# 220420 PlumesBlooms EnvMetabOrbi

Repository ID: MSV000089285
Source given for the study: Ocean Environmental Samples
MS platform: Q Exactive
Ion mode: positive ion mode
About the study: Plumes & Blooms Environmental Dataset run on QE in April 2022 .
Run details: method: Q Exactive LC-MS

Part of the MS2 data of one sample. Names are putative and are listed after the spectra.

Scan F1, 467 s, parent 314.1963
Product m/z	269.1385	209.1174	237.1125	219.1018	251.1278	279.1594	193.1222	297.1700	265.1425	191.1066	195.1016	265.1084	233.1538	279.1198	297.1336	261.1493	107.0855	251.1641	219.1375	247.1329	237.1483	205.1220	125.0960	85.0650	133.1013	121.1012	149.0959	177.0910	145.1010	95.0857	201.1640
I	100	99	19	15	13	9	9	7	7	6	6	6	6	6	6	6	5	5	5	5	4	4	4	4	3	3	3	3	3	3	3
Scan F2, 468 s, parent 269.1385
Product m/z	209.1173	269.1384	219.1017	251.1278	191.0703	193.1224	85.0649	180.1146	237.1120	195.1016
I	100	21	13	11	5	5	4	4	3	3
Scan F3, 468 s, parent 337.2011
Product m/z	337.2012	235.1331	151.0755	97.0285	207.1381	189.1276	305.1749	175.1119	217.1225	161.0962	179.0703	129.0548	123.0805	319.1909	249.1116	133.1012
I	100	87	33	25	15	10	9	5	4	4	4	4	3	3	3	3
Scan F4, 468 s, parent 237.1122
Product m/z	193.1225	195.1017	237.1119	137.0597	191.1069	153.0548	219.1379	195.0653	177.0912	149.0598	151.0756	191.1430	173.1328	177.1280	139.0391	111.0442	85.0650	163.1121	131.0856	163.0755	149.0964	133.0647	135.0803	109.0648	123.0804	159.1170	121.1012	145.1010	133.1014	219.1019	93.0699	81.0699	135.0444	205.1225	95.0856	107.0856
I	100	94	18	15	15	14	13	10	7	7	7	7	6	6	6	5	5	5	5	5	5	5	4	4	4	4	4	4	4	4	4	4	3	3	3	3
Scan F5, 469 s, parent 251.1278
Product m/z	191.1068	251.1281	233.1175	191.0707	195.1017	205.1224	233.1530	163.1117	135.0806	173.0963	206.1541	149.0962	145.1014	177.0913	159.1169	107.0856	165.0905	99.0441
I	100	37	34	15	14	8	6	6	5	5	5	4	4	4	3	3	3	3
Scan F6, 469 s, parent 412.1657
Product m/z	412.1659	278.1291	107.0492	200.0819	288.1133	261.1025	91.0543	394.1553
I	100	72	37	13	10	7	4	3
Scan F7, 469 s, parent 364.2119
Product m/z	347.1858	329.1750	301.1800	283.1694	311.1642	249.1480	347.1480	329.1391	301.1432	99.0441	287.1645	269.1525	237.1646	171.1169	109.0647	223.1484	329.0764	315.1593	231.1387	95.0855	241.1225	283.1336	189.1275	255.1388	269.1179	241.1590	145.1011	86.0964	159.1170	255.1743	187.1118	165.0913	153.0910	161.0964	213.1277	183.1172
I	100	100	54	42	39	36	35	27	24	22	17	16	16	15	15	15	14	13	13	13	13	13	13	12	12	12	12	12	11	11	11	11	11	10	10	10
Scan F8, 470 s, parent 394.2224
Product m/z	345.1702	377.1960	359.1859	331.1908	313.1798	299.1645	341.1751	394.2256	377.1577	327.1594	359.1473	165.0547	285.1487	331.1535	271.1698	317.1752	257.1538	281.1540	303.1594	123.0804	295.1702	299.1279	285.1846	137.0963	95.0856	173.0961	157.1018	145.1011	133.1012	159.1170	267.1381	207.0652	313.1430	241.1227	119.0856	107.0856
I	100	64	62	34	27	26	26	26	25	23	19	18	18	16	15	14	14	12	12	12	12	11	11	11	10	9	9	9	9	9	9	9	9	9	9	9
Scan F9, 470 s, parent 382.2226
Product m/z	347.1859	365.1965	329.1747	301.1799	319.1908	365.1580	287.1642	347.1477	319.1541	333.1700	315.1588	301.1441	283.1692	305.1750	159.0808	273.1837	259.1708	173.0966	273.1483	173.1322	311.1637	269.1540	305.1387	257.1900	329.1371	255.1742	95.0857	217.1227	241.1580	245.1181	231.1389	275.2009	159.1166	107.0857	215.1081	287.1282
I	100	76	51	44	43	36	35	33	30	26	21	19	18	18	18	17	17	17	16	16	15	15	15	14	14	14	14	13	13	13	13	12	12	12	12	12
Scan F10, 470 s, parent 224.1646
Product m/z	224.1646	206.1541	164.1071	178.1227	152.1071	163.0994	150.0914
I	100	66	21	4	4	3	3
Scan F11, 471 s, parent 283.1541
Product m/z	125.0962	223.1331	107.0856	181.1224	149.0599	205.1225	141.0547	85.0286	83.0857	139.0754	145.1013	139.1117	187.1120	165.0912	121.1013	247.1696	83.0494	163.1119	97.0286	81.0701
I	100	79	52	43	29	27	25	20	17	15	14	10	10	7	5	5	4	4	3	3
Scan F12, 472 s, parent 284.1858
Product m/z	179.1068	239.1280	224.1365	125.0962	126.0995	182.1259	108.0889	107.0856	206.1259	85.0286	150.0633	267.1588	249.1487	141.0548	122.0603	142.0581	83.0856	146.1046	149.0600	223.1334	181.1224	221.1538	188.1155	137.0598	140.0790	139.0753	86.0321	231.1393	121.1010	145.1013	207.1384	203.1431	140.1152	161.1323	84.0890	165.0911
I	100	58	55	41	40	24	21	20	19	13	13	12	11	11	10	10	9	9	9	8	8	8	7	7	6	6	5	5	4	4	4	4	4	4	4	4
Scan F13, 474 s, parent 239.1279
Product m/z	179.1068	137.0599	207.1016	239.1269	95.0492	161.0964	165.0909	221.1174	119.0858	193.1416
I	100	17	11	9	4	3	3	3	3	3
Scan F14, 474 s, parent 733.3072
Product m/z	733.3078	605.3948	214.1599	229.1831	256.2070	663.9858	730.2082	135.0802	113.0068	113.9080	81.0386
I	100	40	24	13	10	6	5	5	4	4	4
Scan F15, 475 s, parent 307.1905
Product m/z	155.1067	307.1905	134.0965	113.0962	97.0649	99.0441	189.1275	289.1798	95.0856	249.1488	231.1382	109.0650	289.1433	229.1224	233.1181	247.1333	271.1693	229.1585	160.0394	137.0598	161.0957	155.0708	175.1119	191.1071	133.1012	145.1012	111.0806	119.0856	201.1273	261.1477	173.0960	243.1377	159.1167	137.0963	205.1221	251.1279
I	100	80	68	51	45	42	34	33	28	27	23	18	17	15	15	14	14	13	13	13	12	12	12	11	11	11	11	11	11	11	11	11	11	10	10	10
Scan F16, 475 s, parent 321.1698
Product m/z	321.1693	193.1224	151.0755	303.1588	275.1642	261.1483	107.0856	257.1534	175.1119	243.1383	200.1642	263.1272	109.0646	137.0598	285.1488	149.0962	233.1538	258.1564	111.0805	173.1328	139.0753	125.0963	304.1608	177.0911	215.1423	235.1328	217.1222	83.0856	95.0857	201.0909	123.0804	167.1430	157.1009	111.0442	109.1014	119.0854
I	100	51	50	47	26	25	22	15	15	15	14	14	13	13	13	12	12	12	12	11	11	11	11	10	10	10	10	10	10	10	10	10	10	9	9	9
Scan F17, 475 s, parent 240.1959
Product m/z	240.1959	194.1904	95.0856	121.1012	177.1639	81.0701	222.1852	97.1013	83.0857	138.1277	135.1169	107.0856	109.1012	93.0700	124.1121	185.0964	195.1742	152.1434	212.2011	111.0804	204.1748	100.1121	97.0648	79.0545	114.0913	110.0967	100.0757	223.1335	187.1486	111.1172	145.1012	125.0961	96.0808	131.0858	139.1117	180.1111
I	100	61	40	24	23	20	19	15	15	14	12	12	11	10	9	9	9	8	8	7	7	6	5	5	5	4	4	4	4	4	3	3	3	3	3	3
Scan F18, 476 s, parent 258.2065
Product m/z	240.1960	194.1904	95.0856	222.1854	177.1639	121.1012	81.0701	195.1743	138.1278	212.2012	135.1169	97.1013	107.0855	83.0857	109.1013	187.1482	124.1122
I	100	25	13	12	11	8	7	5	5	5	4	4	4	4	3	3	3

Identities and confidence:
F1 (314.1963): C16H28NO5+; most likely C16H24O5 as [M+NH4]+. No structure assigned.
Annotated peaks: m/z 297.1700 C16H25O5+ | m/z 279.1594 C16H23O4+ | m/z 269.1385 C14H21O5+ | m/z 261.1493 C16H21O3+ | m/z 251.1641 C15H23O3+ | m/z 251.1278 C14H19O4+ | m/z 247.1329 C15H19O3+ | m/z 237.1125 C13H17O4+ | m/z 233.1538 C15H21O2+ | m/z 219.1375 C14H19O2+ | m/z 219.1018 C13H15O3+ | m/z 209.1174 C12H17O3+ | m/z 195.1016 C11H15O3+ | m/z 193.1222 C12H17O2+ | m/z 107.0855 C8H11+
F2 (269.1385): The ion is C14H21O5+.
Annotated peaks: m/z 269.1384 C14H21O5+ (precursor) | m/z 251.1278 C14H19O4+ | m/z 219.1017 C13H15O3+ | m/z 209.1173 C12H17O3+ | m/z 193.1224 C12H17O2+ | m/z 191.0703 C11H11O3+
F3 (337.2011): C19H29O5+; most likely C19H28O5 as [M+H]+. No structure assigned.
Annotated peaks: m/z 337.2012 C19H29O5+ (precursor) | m/z 305.1749 C18H25O4+ | m/z 235.1331 C14H19O3+ | m/z 217.1225 C14H17O2+ | m/z 207.1381 C13H19O2+ | m/z 189.1276 C13H17O+ | m/z 179.0703 C10H11O3+ | m/z 175.1119 C12H15O+ | m/z 161.0962 C11H13O+ | m/z 151.0755 C9H11O2+ | m/z 129.0548 C6H9O3+ | m/z 97.0285 C5H5O2+
F4 (237.1122): The ion is C13H17O4+.
Annotated peaks: m/z 237.1119 C13H17O4+ (precursor) | m/z 195.1017 C11H15O3+ | m/z 195.0653 C10H11O4+ | m/z 193.1225 C12H17O2+ | m/z 191.1069 C12H15O2+ | m/z 177.0912 C11H13O2+ | m/z 163.1121 C11H15O+ | m/z 163.0755 C10H11O2+ | m/z 159.1170 C12H15+ | m/z 153.0548 C8H9O3+ | m/z 151.0756 C9H11O2+ | m/z 149.0964 C10H13O+ | m/z 149.0598 C9H9O2+ | m/z 139.0391 C7H7O3+ | m/z 137.0597 C8H9O2+ | m/z 135.0803 C9H11O+ | m/z 133.0647 C9H9O+ | m/z 131.0856 C10H11+ | m/z 123.0804 C8H11O+ | m/z 121.1012 C9H13+ | m/z 111.0442 C6H7O2+ | m/z 109.0648 C7H9O+ | m/z 85.0650 C5H9O+
F5 (251.1278): C14H19O4+; most likely C14H18O4 as [M+H]+. No structure assigned.
Annotated peaks: m/z 251.1281 C14H19O4+ (precursor) | m/z 233.1175 C14H17O3+ | m/z 205.1224 C13H17O2+ | m/z 195.1017 C11H15O3+ | m/z 191.1068 C12H15O2+ | m/z 191.0707 C11H11O3+ | m/z 177.0913 C11H13O2+ | m/z 173.0963 C12H13O+ | m/z 163.1117 C11H15O+ | m/z 149.0962 C10H13O+ | m/z 145.1014 C11H13+ | m/z 135.0806 C9H11O+
F6 (412.1657): Putatively Coelenteramide (C25H21N3O3, [M+H]+): OC(Cc1ccc(O)cc1)=Nc1ncc(-c2ccc(O)cc2)nc1Cc1ccccc1.
Annotated peaks: m/z 412.1659 C25H22N3O3+ (precursor) | m/z 394.1553 C25H20N3O2+ | m/z 288.1133 C18H14N3O+ | m/z 278.1291 C17H16N3O+ | m/z 261.1025 C17H13N2O+ | m/z 200.0819 C11H10N3O+ | m/z 107.0492 C7H7O+ hydroxybenzyl | m/z 91.0543 C7H7+ benzyl/tropylium
F7 (364.2119): The ion is C20H30NO5+.
Annotated peaks: m/z 347.1858 C20H27O5+ | m/z 329.1750 C20H25O4+ | m/z 315.1593 C19H23O4+ | m/z 311.1642 C20H23O3+ | m/z 301.1800 C19H25O3+ | m/z 301.1432 C18H21O4+ | m/z 287.1645 C18H23O3+ | m/z 283.1694 C19H23O2+ | m/z 283.1336 C18H19O3+ | m/z 269.1179 C17H17O3+ | m/z 255.1743 C18H23O+ | m/z 255.1388 C17H19O2+ | m/z 249.1480 C15H21O3+ | m/z 241.1590 C17H21O+ | m/z 237.1646 C18H21+ | m/z 231.1387 C15H19O2+ | m/z 223.1484 C17H19+ | m/z 213.1277 C15H17O+ | m/z 189.1275 C13H17O+ | m/z 187.1118 C13H15O+ | m/z 183.1172 C14H15+ | m/z 171.1169 C13H15+ | m/z 165.0913 C10H13O2+ | m/z 161.0964 C11H13O+ | m/z 159.1170 C12H15+ | m/z 153.0910 C9H13O2+ | m/z 145.1011 C11H13+ | m/z 109.0647 C7H9O+ | m/z 99.0441 C5H7O2+ | m/z 95.0855 C7H11+
F8 (394.2224): C21H32NO6+; most likely C21H28O6 as [M+NH4]+. No structure assigned.
Annotated peaks: m/z 394.2256 C21H32NO6+ (precursor) | m/z 377.1960 C21H29O6+ | m/z 359.1859 C21H27O5+ | m/z 345.1702 C20H25O5+ | m/z 341.1751 C21H25O4+ | m/z 331.1908 C20H27O4+ | m/z 331.1535 C19H23O5+ | m/z 327.1594 C20H23O4+ | m/z 317.1752 C19H25O4+ | m/z 313.1798 C20H25O3+ | m/z 313.1430 C19H21O4+ | m/z 303.1594 C18H23O4+ | m/z 299.1645 C19H23O3+ | m/z 299.1279 C18H19O4+ | m/z 295.1702 C20H23O2+ | m/z 285.1846 C19H25O2+ | m/z 285.1487 C18H21O3+ | m/z 281.1540 C19H21O2+ | m/z 271.1698 C18H23O2+ | m/z 267.1381 C18H19O2+ | m/z 257.1538 C17H21O2+ | m/z 207.0652 C11H11O4+ | m/z 173.0961 C12H13O+ | m/z 165.0547 C9H9O3+ | m/z 159.1170 C12H15+ | m/z 157.1018 C12H13+ | m/z 145.1011 C11H13+ | m/z 137.0963 C9H13O+ | m/z 133.1012 C10H13+ | m/z 123.0804 C8H11O+ | m/z 119.0856 C9H11+ | m/z 107.0856 C8H11+ | m/z 95.0856 C7H11+
F9 (382.2226): C20H32NO6+; most likely C20H28O6 as [M+NH4]+. No structure assigned.
Annotated peaks: m/z 365.1965 C20H29O6+ | m/z 347.1859 C20H27O5+ | m/z 333.1700 C19H25O5+ | m/z 329.1747 C20H25O4+ | m/z 319.1908 C19H27O4+ | m/z 319.1541 C18H23O5+ | m/z 315.1588 C19H23O4+ | m/z 311.1637 C20H23O3+ | m/z 305.1750 C18H25O4+ | m/z 305.1387 C17H21O5+ | m/z 301.1799 C19H25O3+ | m/z 301.1441 C18H21O4+ | m/z 287.1642 C18H23O3+ | m/z 287.1282 C17H19O4+ | m/z 283.1692 C19H23O2+ | m/z 275.2009 C18H27O2+ | m/z 273.1483 C17H21O3+ | m/z 269.1540 C18H21O2+ | m/z 257.1900 C18H25O+ | m/z 255.1742 C18H23O+ | m/z 241.1580 C17H21O+ | m/z 231.1389 C15H19O2+ | m/z 217.1227 C14H17O2+ | m/z 173.1322 C13H17+ | m/z 173.0966 C12H13O+ | m/z 159.1166 C12H15+ | m/z 159.0808 C11H11O+ | m/z 107.0857 C8H11+ | m/z 95.0857 C7H11+
F10 (224.1646): C13H22NO2+; most likely C13H21NO2 as [M+H]+. No structure assigned.
Annotated peaks: m/z 224.1646 C13H22NO2+ (precursor) | m/z 206.1541 C13H20NO+ | m/z 178.1227 C11H16NO+ | m/z 164.1071 C10H14NO+ | m/z 152.1071 C9H14NO+ | m/z 150.0914 C9H12NO+
F11 (283.1541): The ion is C15H23O5+.
Annotated peaks: m/z 223.1331 C13H19O3+ | m/z 205.1225 C13H17O2+ | m/z 187.1120 C13H15O+ | m/z 181.1224 C11H17O2+ | m/z 165.0912 C10H13O2+ | m/z 149.0599 C9H9O2+ | m/z 145.1013 C11H13+ | m/z 141.0547 C7H9O3+ | m/z 139.1117 C9H15O+ | m/z 139.0754 C8H11O2+ | m/z 125.0962 C8H13O+ | m/z 121.1013 C9H13+ | m/z 107.0856 C8H11+ | m/z 85.0286 C4H5O2+ | m/z 83.0857 C6H11+ | m/z 83.0494 C5H7O+
F12 (284.1858): C15H26NO4+; most likely C15H22O4 as [M+NH4]+. No structure assigned.
Annotated peaks: m/z 267.1588 C15H23O4+ | m/z 249.1487 C15H21O3+ | m/z 239.1280 C13H19O4+ | m/z 223.1334 C13H19O3+ | m/z 221.1538 C14H21O2+ | m/z 207.1384 C13H19O2+ | m/z 203.1431 C14H19O+ | m/z 181.1224 C11H17O2+ | m/z 179.1068 C11H15O2+ | m/z 149.0600 C9H9O2+ | m/z 145.1013 C11H13+ | m/z 141.0548 C7H9O3+ | m/z 139.0753 C8H11O2+ | m/z 137.0598 C8H9O2+ | m/z 125.0962 C8H13O+ | m/z 121.1010 C9H13+ | m/z 107.0856 C8H11+ | m/z 85.0286 C4H5O2+ | m/z 83.0856 C6H11+
F13 (239.1279): The ion is C13H19O4+.
Annotated peaks: m/z 239.1269 C13H19O4+ (precursor) | m/z 207.1016 C12H15O3+ | m/z 179.1068 C11H15O2+ | m/z 137.0599 C8H9O2+ | m/z 95.0492 C6H7O+
F14 (733.3072): Unknown.
F15 (307.1905): The ion is C18H27O4+.
Annotated peaks: m/z 307.1905 C18H27O4+ (precursor) | m/z 289.1798 C18H25O3+ | m/z 271.1693 C18H23O2+ | m/z 261.1477 C16H21O3+ | m/z 251.1279 C14H19O4+ | m/z 249.1488 C15H21O3+ | m/z 247.1333 C15H19O3+ | m/z 243.1377 C16H19O2+ | m/z 233.1181 C14H17O3+ | m/z 231.1382 C15H19O2+ | m/z 229.1585 C16H21O+ | m/z 229.1224 C15H17O2+ | m/z 205.1221 C13H17O2+ | m/z 201.1273 C14H17O+ | m/z 191.1071 C12H15O2+ | m/z 189.1275 C13H17O+ | m/z 175.1119 C12H15O+ | m/z 173.0960 C12H13O+ | m/z 161.0957 C11H13O+ | m/z 159.1167 C12H15+ | m/z 155.1067 C9H15O2+ | m/z 155.0708 C8H11O3+ | m/z 145.1012 C11H13+ | m/z 137.0963 C9H13O+ | m/z 137.0598 C8H9O2+ | m/z 133.1012 C10H13+ | m/z 119.0856 C9H11+ | m/z 113.0962 C7H13O+ | m/z 111.0806 C7H11O+ | m/z 109.0650 C7H9O+ | m/z 99.0441 C5H7O2+ | m/z 97.0649 C6H9O+ | m/z 95.0856 C7H11+
F16 (321.1698): C18H25O5+; most likely C18H24O5 as [M+H]+. No structure assigned.
Annotated peaks: m/z 321.1693 C18H25O5+ (precursor) | m/z 303.1588 C18H23O4+ | m/z 285.1488 C18H21O3+ | m/z 275.1642 C17H23O3+ | m/z 263.1272 C15H19O4+ | m/z 261.1483 C16H21O3+ | m/z 257.1534 C17H21O2+ | m/z 243.1383 C16H19O2+ | m/z 235.1328 C14H19O3+ | m/z 233.1538 C15H21O2+ | m/z 217.1222 C14H17O2+ | m/z 215.1423 C15H19O+ | m/z 201.0909 C13H13O2+ | m/z 193.1224 C12H17O2+ | m/z 177.0911 C11H13O2+ | m/z 175.1119 C12H15O+ | m/z 173.1328 C13H17+ | m/z 167.1430 C11H19O+ | m/z 157.1009 C12H13+ | m/z 151.0755 C9H11O2+ | m/z 149.0962 C10H13O+ | m/z 139.0753 C8H11O2+ | m/z 137.0598 C8H9O2+ | m/z 125.0963 C8H13O+ | m/z 123.0804 C8H11O+ | m/z 119.0854 C9H11+ | m/z 111.0805 C7H11O+ | m/z 111.0442 C6H7O2+ | m/z 109.1014 C8H13+ | m/z 109.0646 C7H9O+ | m/z 107.0856 C8H11+ | m/z 95.0857 C7H11+ | m/z 83.0856 C6H11+
F17 (240.1959): The ion is C14H26NO2+.
Annotated peaks: m/z 240.1959 C14H26NO2+ (precursor) | m/z 222.1852 C14H24NO+ | m/z 212.2011 C13H26NO+ | m/z 204.1748 C14H22N+ | m/z 195.1742 C13H23O+ | m/z 194.1904 C13H24N+ | m/z 187.1486 C14H19+ | m/z 177.1639 C13H21+ | m/z 152.1434 C10H18N+ | m/z 145.1012 C11H13+ | m/z 139.1117 C9H15O+ | m/z 138.1277 C9H16N+ | m/z 135.1169 C10H15+ | m/z 131.0858 C10H11+ | m/z 125.0961 C8H13O+ | m/z 124.1121 C8H14N+ | m/z 121.1012 C9H13+ | m/z 114.0913 C6H12NO+ | m/z 111.1172 C8H15+ | m/z 111.0804 C7H11O+ | m/z 110.0967 C7H12N+ | m/z 109.1012 C8H13+ | m/z 107.0856 C8H11+ | m/z 100.1121 C6H14N+ | m/z 100.0757 C5H10NO+ | m/z 97.1013 C7H13+ | m/z 97.0648 C6H9O+ | m/z 96.0808 C6H10N+ | m/z 95.0856 C7H11+ | m/z 93.0700 C7H9+ | m/z 83.0857 C6H11+ | m/z 81.0701 C6H9+ | m/z 79.0545 C6H7+
F18 (258.2065): C14H28NO3+; most likely C14H27NO3 as [M+H]+. No structure assigned. Likely class: Fatty Acyls.
Structure candidates for C14H27NO3 [M+H]+, most likely first: 12% 14-amino-14-oxotetradecanoic acid, NC(=O)CCCCCCCCCCCCC(=O)O (in silico) | 6% 14-amino-7-oxotetradecanoic acid, NCCCCCCCC(=O)CCCCCC(=O)O | 82% something else
Annotated peaks: m/z 240.1960 C14H26NO2+ | m/z 222.1854 C14H24NO+ | m/z 212.2012 C13H26NO+ | m/z 195.1743 C13H23O+ | m/z 194.1904 C13H24N+ | m/z 177.1639 C13H21+ | m/z 138.1278 C9H16N+ | m/z 135.1169 C10H15+ | m/z 121.1012 C9H13+ | m/z 97.1013 C7H13+ | m/z 95.0856 C7H11+ | m/z 81.0701 C6H9+
